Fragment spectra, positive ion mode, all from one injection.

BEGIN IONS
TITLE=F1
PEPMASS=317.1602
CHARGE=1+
79.054 10 C6H7+
81.070 9 C6H9+
83.049 27 C5H7O+
83.086 24 C6H11+
85.029 14 C4H5O2+
93.070 7 C7H9+
97.101 88 C7H13+
99.044 5 C5H7O2+
107.086 24 C8H11+
109.101 8 C8H13+
111.044 46 C6H7O2+
125.096 100 C8H13O+
129.055 26 C6H9O3+
135.081 11 C9H11O+
143.107 5 C8H15O2+
153.091 9 C9H13O2+
171.102 16 C9H15O3+
173.118 5 C9H17O3+
189.112 68 C9H17O4+
299.149 28 C15H23O6+ loss of H2O
317.161 6 C15H25O7+ precursor
END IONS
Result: Composition C15H25O7+; not identified further. Estimated probability 0.99. Observed at 204 s.

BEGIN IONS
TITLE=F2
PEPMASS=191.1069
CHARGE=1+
81.070 4 C6H9+
83.049 6 C5H7O+
91.054 5 C7H7+
93.070 6 C7H9+ loss of C5H6O2
105.070 27 C8H9+ loss of C4H6O2
107.086 7 C8H11+ loss of C4H4O2
109.065 90 C7H9O+ loss of C5H6O
117.070 6 C9H9+ loss of C3H6O2
119.086 15 C9H11+ loss of C3H4O2
121.101 5 C9H13+ loss of C3H2O2
131.086 14 C10H11+ loss of C2H4O2
133.101 17 C10H13+ loss of C2H2O2
145.101 100 C11H13+ loss of CH2O2
147.117 18 C11H15+ loss of CO2
149.096 6 C10H13O+ loss of C2H2O
163.112 18 C11H15O+ loss of CO
173.096 17 C12H13O+ loss of H2O
173.133 8
191.107 99 C12H15O2+ precursor
END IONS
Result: Composition C12H15O2+; not identified further. Estimated probability 1.00. Observed at 203 s.

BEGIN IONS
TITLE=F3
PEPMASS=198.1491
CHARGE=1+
84.045 7 C4H6NO+
110.060 3 C6H8NO+ loss of C5H12O
138.091 9 C8H12NO+ loss of C3H8O
142.087 2 C7H12NO2+ loss of C4H8
152.143 4 C10H18N+ loss of CH2O2
154.123 15 C9H16NO+ loss of C2H4O
170.154 3 C10H20NO+ loss of CO
180.139 39 C11H18NO+ loss of H2O
198.149 100 C11H20NO2+ precursor
END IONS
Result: Composition C11H20NO2+; not identified further. Estimated probability 1.00. Observed at 196 s.

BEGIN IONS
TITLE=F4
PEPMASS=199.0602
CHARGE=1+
95.049 22 C6H7O+
123.044 13 C7H7O2+ loss of C2H4O3
125.023 4 C6H5O3+ loss of C3H6O2
140.047 100 C7H8O3+•
155.070 18 C8H11O3+ loss of CO2
181.050 6 C9H9O4+ loss of H2O
END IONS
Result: C9H10O5, seen as [M+H]+. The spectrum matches Syringic acid, COc1cc(C(=O)O)cc(OC)c1O (MSI level 2). A positional isomer or stereoisomer could give the same spectrum. Observed at 197 s.

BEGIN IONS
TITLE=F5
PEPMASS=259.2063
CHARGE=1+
81.070 6 C6H9+
93.070 7 C7H9+
95.086 9 C7H11+
105.070 11 C8H9+
107.086 7 C8H11+
109.101 8 C8H13+
119.086 11 C9H11+
121.101 5 C9H13+
131.086 24 C10H11+
133.101 13 C10H13+
143.086 15 C11H11+
145.101 25 C11H13+
147.117 6 C11H15+
157.102 21 C12H13+
158.109 10
159.117 53 C12H15+
161.133 6 C12H17+ loss of C6H10O
171.117 15 C13H15+ loss of C5H12O
173.133 67 C13H17+ loss of C5H10O
185.133 17 C14H17+ loss of C4H10O
187.149 5 C14H19+ loss of C4H8O
199.148 21 C15H19+ loss of C3H8O
201.128 7 C14H17O+ loss of C4H10
201.164 100 C15H21+ loss of C3H6O
217.159 4 C15H21O+ loss of C3H6
241.195 20 C18H25+ loss of H2O
259.206 45 C18H27O+ precursor
END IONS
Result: Composition C18H27O+; not identified further. Estimated probability 1.00. Observed at 195 s.

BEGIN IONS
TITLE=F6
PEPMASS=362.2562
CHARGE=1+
76.040 100 C2H6NO2+
79.055 14 C6H7+
81.070 61 C6H9+
83.086 11 C6H11+
85.065 8 C5H9O+
93.070 25 C7H9+
95.049 7 C6H7O+
95.086 92 C7H11+
97.102 10 C7H13+
99.044 11 C5H7O2+
105.070 11 C8H9+
107.086 30 C8H11+
109.101 64 C8H13+
111.081 9 C7H11O+
119.086 13 C9H11+
121.101 33 C9H13+
123.117 25 C9H15+
125.096 13 C8H13O+
131.086 11 C10H11+
133.101 22 C10H13+
135.117 28 C10H15+
137.097 8 C9H13O+
139.112 10 C9H15O+
145.101 17 C11H13+
147.118 8 C11H15+
149.097 10 C10H13O+
149.133 18 C11H17+
159.117 15 C12H15+
173.132 11 C13H17+
181.123 7 C11H17O2+
215.180 26 C16H23+
233.190 40 C16H25O+
251.201 78 C16H27O2+
280.228 20 C17H30NO2+ loss of CH6O4
308.222 30 C18H30NO3+ loss of 3 H2O
326.233 51 C18H32NO4+ loss of 2 H2O
END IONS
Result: Ion C18H36NO6+, likely [M+H]+ of C18H35NO6; structure open. Likely class: Carboxylic acids and derivatives. Estimated probability 0.99. Observed at 195 s.
Structure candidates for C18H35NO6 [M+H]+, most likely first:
O=C(O)CNC(=O)CCCCCCCC(O)C(O)CCCCCCO (in silico) (0.16)
not listed (0.84)

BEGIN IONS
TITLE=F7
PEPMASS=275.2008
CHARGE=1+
81.070 18 C6H9+
83.049 12 C5H7O+
93.070 26 C7H9+
95.086 26 C7H11+
99.044 42 C5H7O2+
105.070 29 C8H9+
107.086 38 C8H11+
109.065 21 C7H9O+
109.101 34 C8H13+
119.086 42 C9H11+
121.101 23 C9H13+
123.081 62 C8H11O+
125.096 23 C8H13O+
131.086 17 C10H11+
133.101 35 C10H13+
135.081 49 C9H11O+
135.117 22 C10H15+
137.096 15 C9H13O+
145.101 23 C11H13+
147.117 66 C11H15+
149.096 54 C10H13O+
157.101 23 C12H13+
159.117 30 C12H15+
161.096 17 C11H13O+
163.112 13 C11H15O+
171.117 24 C13H15+
173.133 15 C13H17+
175.112 19 C12H15O+
175.148 12 C13H19+
189.128 26 C13H17O+ loss of C5H10O
199.148 31 C15H19+ loss of C3H8O2
201.128 14 C14H17O+ loss of C4H10O
217.159 31 C15H21O+ loss of C3H6O
239.180 12 C18H23+ loss of 2 H2O
257.190 40 C18H25O+ loss of H2O
275.201 100 C18H27O2+ precursor
END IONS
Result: Composition C18H27O2+; not identified further. Estimated probability 1.00. Observed at 204 s.

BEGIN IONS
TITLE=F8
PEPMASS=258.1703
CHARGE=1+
83.049 8 C5H7O+
93.070 13 C7H9+
95.086 100 C7H11+
97.028 8 C5H5O2+
98.975 24
101.060 53 C5H9O2+
107.086 7 C8H11+
116.986 8
119.085 12 C9H11+
121.101 89 C9H13+
123.081 7 C8H11O+
129.055 50 C6H9O3+
135.117 12 C10H15+
139.112 41 C9H15O+
145.101 16 C11H13+
147.066 6 C6H11O4+
158.997 12
163.112 45 C11H15O+ loss of C2H9NO3
165.091 16 C10H13O2+ loss of C3H11NO2
177.007 6
177.057 15
181.123 81 C11H17O2+ loss of C2H7NO2
183.103 26 C10H15O3+ loss of C3H9NO
186.062 21
195.068 16
197.154 19 C12H21O2+ loss of CH3NO2
199.133 7 C11H19O3+ loss of C2H5NO
200.151 9
205.123 13 C13H17O2+ loss of 2 H2O + NH3
223.075 11
223.133 27 C13H19O3+ loss of H2O + NH3
228.074 7
235.093 11
240.183 7
241.144 58 C13H21O4+ loss of NH3
258.169 8 C13H24NO4+ precursor
END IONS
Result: Composition C13H24NO4+; not identified further. Estimated probability 1.00. Observed at 198 s.

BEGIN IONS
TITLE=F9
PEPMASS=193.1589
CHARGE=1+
79.055 10 C6H7+
81.070 9 C6H9+
91.054 8 C7H7+
93.070 16 C7H9+
95.049 6 C6H7O+ loss of C7H14
95.086 11 C7H11+ loss of C6H10O
105.070 44 C8H9+ loss of C5H12O
107.086 100 C8H11+ loss of C5H10O
109.065 6 C7H9O+ loss of C6H12
109.101 6 C8H13+ loss of C5H8O
119.086 24 C9H11+ loss of C4H10O
121.101 7 C9H13+ loss of C4H8O
123.081 7 C8H11O+ loss of C5H10
133.065 6
133.101 41 C10H13+ loss of C3H8O
135.081 12 C9H11O+ loss of C4H10
135.117 35 C10H15+ loss of C3H6O
137.096 7 C9H13O+ loss of C4H8
147.117 15 C11H15+ loss of C2H6O
151.112 10 C10H15O+ loss of C3H6
161.060 6
175.112 12
175.148 41 C13H19+ loss of H2O
193.159 39 C13H21O+ precursor
END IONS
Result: Composition C13H21O+; not identified further. Estimated probability 1.00. Observed at 202 s.

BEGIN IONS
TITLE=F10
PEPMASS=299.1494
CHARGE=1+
79.055 12 C6H7+
81.070 10 C6H9+
83.049 25 C5H7O+
83.086 24 C6H11+
93.070 7 C7H9+
97.101 84 C7H13+
107.086 24 C8H11+
109.101 7 C8H13+
111.044 74 C6H7O2+
125.096 100 C8H13O+
135.081 11 C9H11O+
143.107 5 C8H15O2+
153.091 8 C9H13O2+
171.102 17 C9H15O3+
189.112 66 C9H17O4+
213.112 6 C11H17O4+ loss of C4H6O2
243.123 13 C12H19O5+ loss of C3H4O
263.128 7 C15H19O4+ loss of 2 H2O
299.149 58 C15H23O6+ precursor
END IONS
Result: Composition C15H23O6+; not identified further. Estimated probability 0.96. Observed at 206 s.

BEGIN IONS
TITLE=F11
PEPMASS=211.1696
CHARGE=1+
79.055 9 C6H7+
81.070 16 C6H9+
87.081 4 C5H11O+
91.054 7 C7H7+
93.070 14 C7H9+
95.049 5 C6H7O+
95.086 15 C7H11+
99.044 16 C5H7O2+
99.081 5 C6H11O+
105.070 41 C8H9+
107.086 100 C8H11+
109.065 15 C7H9O+
109.101 10 C8H13+
111.080 5 C7H11O+
119.086 21
121.101 6 C9H13+ loss of C4H10O2
123.081 6 C8H11O+ loss of C5H12O
123.117 7 C9H15+ loss of C4H8O2
125.096 16 C8H13O+ loss of C5H10O
133.101 25 C10H13+ loss of C3H10O2
135.081 6
135.117 36 C10H15+ loss of C3H8O2
137.096 9 C9H13O+ loss of C4H10O
147.117 8 C11H15+ loss of C2H8O2
151.112 8 C10H15O+ loss of C3H8O
153.091 35 C9H13O2+ loss of C4H10
153.127 5 C10H17O+ loss of C3H6O
155.107 5 C9H15O2+ loss of C4H8
175.112 5
175.148 41 C13H19+ loss of 2 H2O
193.123 10
193.159 26 C13H21O+ loss of H2O
211.168 6 C13H23O2+ precursor
END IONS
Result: Ion C13H23O2+, likely [M+H]+ of C13H22O2; structure open. Estimated probability 0.90. Observed at 201 s.
Structure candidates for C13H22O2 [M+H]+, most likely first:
CC(=O)CCC=C(C)CCC(=O)C(C)C (in silico) (0.09)
C=C1CCC(O)C(C)(C)C1CCC(C)=O (0.07)
4-(4-hydroxy-2,6,6-trimethylcyclohexen-1-yl)butan-2-one, CC(=O)CCC1=C(C)CC(O)CC1(C)C (0.04)
not listed (0.80)

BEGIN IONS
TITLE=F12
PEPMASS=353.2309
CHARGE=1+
109.100 1
119.084 1
335.186 1
335.220 13 C18H32NaO4+ loss of H2O
353.231 100 C18H34NaO5+ precursor
END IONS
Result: Composition C18H34NaO5+; not identified further. Estimated probability 0.93. Observed at 194 s.

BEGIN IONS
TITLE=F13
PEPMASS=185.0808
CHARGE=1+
110.036 8
125.060 44 C7H9O2+ loss of C2H4O2
139.039 5 C7H7O3+ loss of C2H6O
153.055 100 C8H9O3+ loss of CH4O
154.063 30 C8H10O3+•
170.057 5
185.081 36 C9H13O4+ precursor
END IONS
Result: [M+H]+ of 3,4,5-Trimethoxyphenol (C9H12O4); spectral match. COc1cc(O)cc(OC)c1OC. (Benzenoids > Phenols). Observed at 197 s.

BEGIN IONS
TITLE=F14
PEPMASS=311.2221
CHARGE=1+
81.070 23 C6H9+
83.049 36 C5H7O+
93.070 41 C7H9+
95.086 27 C7H11+
99.044 63 C5H7O2+
99.081 20 C6H11O+
105.070 32 C8H9+
107.086 58 C8H11+
109.065 47 C7H9O+
109.101 25 C8H13+
111.081 26 C7H11O+
119.086 40 C9H11+
121.101 25 C9H13+
123.081 31 C8H11O+
125.060 20 C7H9O2+
125.096 100 C8H13O+
127.076 58 C7H11O2+
127.112 40 C8H15O+
133.101 31 C10H13+
135.081 22 C9H11O+
137.060 18 C8H9O2+
145.101 24 C11H13+
147.117 25 C11H15+
149.096 21 C10H13O+
153.091 24 C9H13O2+
155.107 19 C9H15O2+
159.117 23 C12H15+
163.112 19 C11H15O+
171.117 47 C13H15+
175.148 21 C13H19+
185.133 19
189.127 28
225.113 35 C12H17O4+ loss of C6H14
251.107 20
293.175 23
311.220 25 C18H31O4+ precursor
END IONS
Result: Composition C18H31O4+; not identified further. Estimated probability 0.96. Observed at 205 s.

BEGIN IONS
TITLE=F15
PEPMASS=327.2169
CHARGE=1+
79.055 24 C6H7+
81.070 43 C6H9+
83.049 80 C5H7O+
85.065 32 C5H9O+
91.054 22 C7H7+
93.070 67 C7H9+
95.049 39 C6H7O+
95.086 48 C7H11+
97.065 41 C6H9O+
97.101 22 C7H13+
99.044 60
99.081 29
105.070 41 C8H9+
107.086 95 C8H11+
109.065 87 C7H9O+
109.101 23 C8H13+
111.044 45
111.081 37 C7H11O+
119.086 42 C9H11+
121.065 25 C8H9O+
121.101 33 C9H13+
123.081 39 C8H11O+
125.096 100 C8H13O+
127.075 54 C7H11O2+
131.086 24 C10H11+
133.102 29 C10H13+
135.081 32 C9H11O+
135.117 38 C10H15+
137.060 30
137.096 25 C9H13O+
143.107 50 C8H15O2+
147.117 22 C11H15+
149.096 29 C10H13O+
153.091 33 C9H13O2+
163.112 29 C11H15O+
291.195 29
END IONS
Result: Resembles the [M+H-H2O]+ spectrum of FA 18:3;O2 (m/z 293.2111); the precursor differs by +H2O2. Ion formula C18H31O5+. The link is tentative. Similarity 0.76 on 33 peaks. Observed at 205 s.

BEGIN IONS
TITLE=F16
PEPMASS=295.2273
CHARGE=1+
81.070 21 C6H9+
93.070 36 C7H9+
95.086 36 C7H11+
97.065 12 C6H9O+
99.044 100 C5H7O2+
99.081 12 C6H11O+
105.070 18 C8H9+
107.086 38 C8H11+
109.065 32 C7H9O+
109.101 27 C8H13+
119.086 21 C9H11+
121.101 37 C9H13+
123.081 24 C8H11O+
125.096 27 C8H13O+
131.086 22 C10H11+
133.101 82 C10H13+
135.080 14 C9H11O+
141.091 43 C8H13O2+
143.107 14 C8H15O2+
145.101 26 C11H13+
149.133 62 C11H17+
157.101 16 C12H13+
159.117 42 C12H15+
161.133 20 C12H17+
171.117 13
173.133 96
185.133 17
191.143 18 C13H19O+
199.148 18 C15H19+ loss of C3H12O3
201.164 71 C15H21+ loss of C3H10O3
219.175 12 C15H23O+ loss of C3H8O2
237.091 24
241.195 20 C18H25+ loss of 3 H2O
259.206 45 C18H27O+ loss of 2 H2O
277.216 18 C18H29O2+ loss of H2O
295.227 15 C18H31O3+ precursor
END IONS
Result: Composition C18H31O3+; not identified further. Estimated probability 1.00. Observed at 195 s.

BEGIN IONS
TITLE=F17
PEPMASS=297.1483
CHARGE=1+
81.070 12 C6H9+
93.070 7 C7H9+
95.086 8 C7H11+
99.044 9 C5H7O2+
99.081 22 C6H11O+
105.070 12 C8H9+
107.049 46 C7H7O+
107.086 7 C8H11+
109.065 6 C7H9O+
111.081 6 C7H11O+
123.081 6 C8H11O+
125.096 9 C8H13O+
131.049 28 C9H7O+
131.086 8 C10H11+
132.057 16 C9H8O+•
133.065 100 C9H9O+
133.101 14 C10H13+
135.081 7 C9H11O+
149.060 8 C9H9O2+
157.101 7 C12H13+
159.080 10 C11H11O+
175.112 13 C12H15O+
177.091 8 C11H13O2+
193.122 9 C12H17O2+
199.075 32 C13H11O2+ loss of C6H10O
211.076 42 C14H11O2+ loss of C5H10O
213.091 10 C14H13O2+ loss of C5H8O
219.081 7 C16H11O+ loss of C3H10O2
223.076 25 C15H11O2+ loss of C4H10O
225.091 11 C15H13O2+ loss of C4H8O
237.091 70 C16H13O2+ loss of C3H8O
251.107 8 C17H15O2+ loss of C2H6O
261.126 8
261.185 10
279.137 56 C19H19O2+ loss of H2O
297.146 23 C19H21O3+ precursor
END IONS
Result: Ion C19H21O3+, likely [M+H]+ of C19H20O3; structure open. Estimated probability 0.94. Observed at 200 s.

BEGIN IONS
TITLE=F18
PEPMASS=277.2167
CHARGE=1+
81.070 22 C6H9+
93.070 53 C7H9+
95.086 61 C7H11+
99.044 30 C5H7O2+
105.070 31 C8H9+
107.086 78 C8H11+
109.065 42 C7H9O+
109.101 42 C8H13+
119.086 29 C9H11+
121.101 56 C9H13+
123.081 25 C8H11O+
125.096 17 C8H13O+
131.086 30 C10H11+
133.101 87 C10H13+
135.081 42 C9H11O+
135.117 16 C10H15+
137.096 21 C9H13O+
141.091 14 C8H13O2+
145.101 33 C11H13+
147.117 27 C11H15+
149.096 24 C10H13O+
149.133 100 C11H17+
157.101 20
159.117 54 C12H15+
161.133 18 C12H17+
171.117 19
173.133 76 C13H17+
185.133 17
191.143 15 C13H19O+ loss of C5H10O
199.148 23 C15H19+ loss of C3H10O2
201.128 15
201.164 72 C15H21+ loss of C3H8O2
241.196 19 C18H25+ loss of 2 H2O
259.170 17
259.206 30 C18H27O+ loss of H2O
277.217 45 C18H29O2+ precursor
END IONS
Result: Composition C18H29O2+; not identified further. Estimated probability 1.00. Observed at 195 s.

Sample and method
Organism listed for the study: Homo sapiens
MS platform: Q Exactive
Extract: ethanol
Material: surface swab
Setting: house
Title: Homechem LCMS data
Accession: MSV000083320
